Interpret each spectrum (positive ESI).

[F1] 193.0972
107.0606	3
132.0808	3
149.9372	3
150.0912	2
164.9846	2
175.0867	100 [C10H11N2O+ (H2O lost)]
175.9165	10
193.0964	45 [C10H13N2O2+ precursor]
-> Composition C10H13N2O2+; not identified further. Estimated probability 0.97. Elutes at 218 s.

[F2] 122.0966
79.0184	7
79.0548	8 [C6H7+ (C2H5N lost)]
88.0236	2
95.0495	3
97.0080	4
103.0547	3
105.0339	8
105.0702	100 [C8H9+ (NH3 lost)]
122.0966	3 [C8H12N+ precursor]
-> Composition C8H12N+; not identified further. Estimated probability 1.00. Elutes at 199 s.

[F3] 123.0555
78.0344	2 [C5H4N+ (CH3NO lost)]
79.0548	2
80.0501	14 [C5H6N+ (HNCO lost)]
81.0705	1
95.0496	3
95.0605	1 [C5H7N2+ (CO lost)]
95.0859	1
96.0448	5 [C5H6NO+ (HCN lost)]
106.0291	1 [C6H4NO+ (NH3 lost)]
106.0735	5
111.0556	4
123.0554	100 [C6H7N2O+ precursor]
-> C6H6N2O, seen as [M+H]+; assigned to Nicotinamide, NC(=O)c1cccnc1. Estimated probability 0.92. Elutes at 201 s.
Ranked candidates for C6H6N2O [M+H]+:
- 92% Nicotinamide, NC(=O)c1cccnc1
- 8% other

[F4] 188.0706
71.0499	11
72.0447	2 [C3H6NO+]
90.0555	4
100.0758	2
114.0008	3
115.0539	2 [C9H7+ (C2H3NO2 lost)]
117.0579	3
124.0753	2
128.0166	9
128.0708	32
132.0803	3 [C9H10N+ (C2O2 lost)]
136.0500	3
142.0858	3
142.1229	2
145.0517	2
146.0605	9 [C9H8NO+ (C2H2O lost)]
160.0757	44 [C10H10NO+ (CO lost)]
170.0268	2
170.0605	5 [C11H8NO+ (H2O lost)]
170.0809	3
173.0462	2
188.0699	100 [C11H10NO2+ precursor]
-> Composition C11H10NO2+; not identified further. Estimated probability 0.95. Elutes at 214 s.

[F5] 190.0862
106.0291	23 [C6H4NO+ (C5H8O lost)]
107.0324	26
115.0547	3
117.0704	2
118.0654	4
120.0808	4
130.0653	13 [C9H8N+ (C2H4O2 lost)]
132.0445	7 [C8H6NO+ (C3H6O lost)]
132.0809	15 [C9H10N+ (C2H2O2 lost)]
142.0655	3
145.0850	6
148.0760	2
160.0757	100 [C10H10NO+ (CH2O lost)]
162.0786	3
163.0866	2
173.0127	4
173.0798	74
173.1072	6
-> Ion C11H12NO2+, likely [M+H]+ of C11H11NO2; structure open. Estimated probability 0.91. Elutes at 208 s.

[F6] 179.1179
81.0704	2 [C6H9+ (C4H6N2O lost)]
91.0547	4 [C7H7+ (C3H8N2O lost)]
93.0702	1 [C7H9+ (C3H6N2O lost)]
95.0861	1 [C7H11+ (C3H4N2O lost)]
105.0702	4 [C8H9+ (C2H6N2O lost)]
109.0654	2 [C7H9O+ (C3H6N2 lost)]
109.0763	4 [C6H9N2+ (C4H6O lost)]
115.0285	1
119.0494	11 [C8H7O+ (C2H8N2 lost)]
119.0859	2 [C9H11+ (CH4N2O lost)]
121.0648	2 [C8H9O+ (C2H6N2 lost)]
123.0915	2 [C7H11N2+ (C3H4O lost)]
124.0339	4
136.0632	9 [C7H8N2O+•]
137.0593	1
137.0704	2 [C7H9N2O+ (C3H6 lost)]
137.1073	6 [C8H13N2+ (C2H2O lost)]
147.0438	18
161.0703	5
161.1073	20 [C10H13N2+ (H2O lost)]
161.1320	4
179.1178	100 [C10H15N2O+ precursor]
-> Composition C10H15N2O+; not identified further. Estimated probability 0.99. Elutes at 197 s.

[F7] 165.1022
91.0547	2 [C7H7+ (C2H6N2O lost)]
95.0497	2 [C6H7O+ (C3H6N2 lost)]
95.0609	2 [C5H7N2+ (C4H6O lost)]
106.0740	1
109.0113	2
109.0766	2 [C6H9N2+ (C3H4O lost)]
119.0499	1 [C8H7O+ (CH6N2 lost)]
119.0607	2 [C7H7N2+ (C2H6O lost)]
119.0863	1
120.0812	4 [C8H10N+ (CH3NO lost)]
123.0448	2
123.0549	2 [C6H7N2O+ (C3H6 lost)]
123.0920	7 [C7H11N2+ (C2H2O lost)]
137.0056	4
137.0604	2
137.0715	2 [C7H9N2O+ (C2H4 lost)]
137.1079	2 [C8H13N2+ (CO lost)]
141.9790	2
147.0560	4
147.0917	15 [C9H11N2+ (H2O lost)]
148.0759	5 [C9H10NO+ (NH3 lost)]
165.1028	100 [C9H13N2O+ precursor]
-> Composition C9H13N2O+; not identified further. Estimated probability 0.99. Elutes at 192 s.

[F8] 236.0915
136.0617	9
144.0808	9 [C10H10N+ (C2H4O4 lost)]
146.0603	3
158.0600	13 [C10H8NO+ (C2H6O3 lost)]
172.0757	32 [C11H10NO+ (CH2O2 + H2O lost)]
200.0706	100 [C12H10NO2+ (2 H2O lost)]
218.0811	58 [C12H12NO3+ (H2O lost)]
236.0916	16 [C12H14NO4+ precursor]
-> Ion C12H14NO4+, likely [M+H]+ of C12H13NO4; structure open. Estimated probability 0.76. Elutes at 210 s.

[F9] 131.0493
71.9300	33
72.9378	10
89.9404	12
90.9482	7
95.0497	3
103.0546	100 [C8H7+ (CO lost)]
107.9508	30
108.9585	3
125.9611	55
131.0493	2 [C9H7O+ precursor]
-> [M+H-H2O]+ of Cinnamic acid (C9H8O2); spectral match. O=C(O)C=Cc1ccccc1. Elutes at 219 s.

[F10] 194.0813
105.0703	14 [C8H9+ (C2H3NO3 lost)]
107.0494	12 [C7H7O+ (C3H5NO2 lost)]
124.0507	12
124.0759	8 [C7H10NO+ (C3H2O2 lost)]
134.0601	6 [C8H8NO+ (C2H4O2 lost)]
135.0441	100 [C8H7O2+ (C2H5NO lost)]
142.0614	4
148.0756	4 [C9H10NO+ (CH2O2 lost)]
149.1074	3
152.0706	29 [C8H10NO2+ (C2H2O lost)]
166.0858	2
167.0564	8
176.0707	6 [C10H10NO2+ (H2O lost)]
176.0905	17
177.1023	3
194.0810	23 [C10H12NO3+ precursor]
-> Ion C10H12NO3+, likely [M+H]+ of C10H11NO3; structure open. Estimated probability 0.91. Elutes at 218 s.

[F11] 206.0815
136.0618	20
146.0601	4
160.0757	24 [C10H10NO+ (CH2O2 lost)]
188.0706	100 [C11H10NO2+ (H2O lost)]
206.0814	7 [C11H12NO3+ precursor]
-> Ion C11H12NO3+, likely [M+H]+ of C11H11NO3; structure open. Estimated probability 0.90. Elutes at 214 s.

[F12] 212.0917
70.0658	5 [C4H8N+]
86.0970	4
87.1003	3
98.0606	2
124.0759	12 [C7H10NO+ (C3H4O3 lost)]
125.0707	2
134.0602	10 [C8H8NO+ (C2H6O3 lost)]
152.0706	100 [C8H10NO2+ (C2H4O2 lost)]
194.0813	63 [C10H12NO3+ (H2O lost)]
194.1165	2
195.0766	3
212.0919	26 [C10H14NO4+ precursor]
-> Ion C10H14NO4+, likely [M+H]+ of C10H13NO4; structure open. Estimated probability 0.96. Elutes at 204 s.
Ranked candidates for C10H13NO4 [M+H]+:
- 8% CC(=O)OCc1c(CO)cnc(C)c1O
- 3% CC(=O)OCc1cnc(C)c(O)c1CO (in silico)
- 89% other

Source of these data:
Acquired on: Q Exactive
Run details: medium: YMS; run type: medium control; extract: methanol
Project: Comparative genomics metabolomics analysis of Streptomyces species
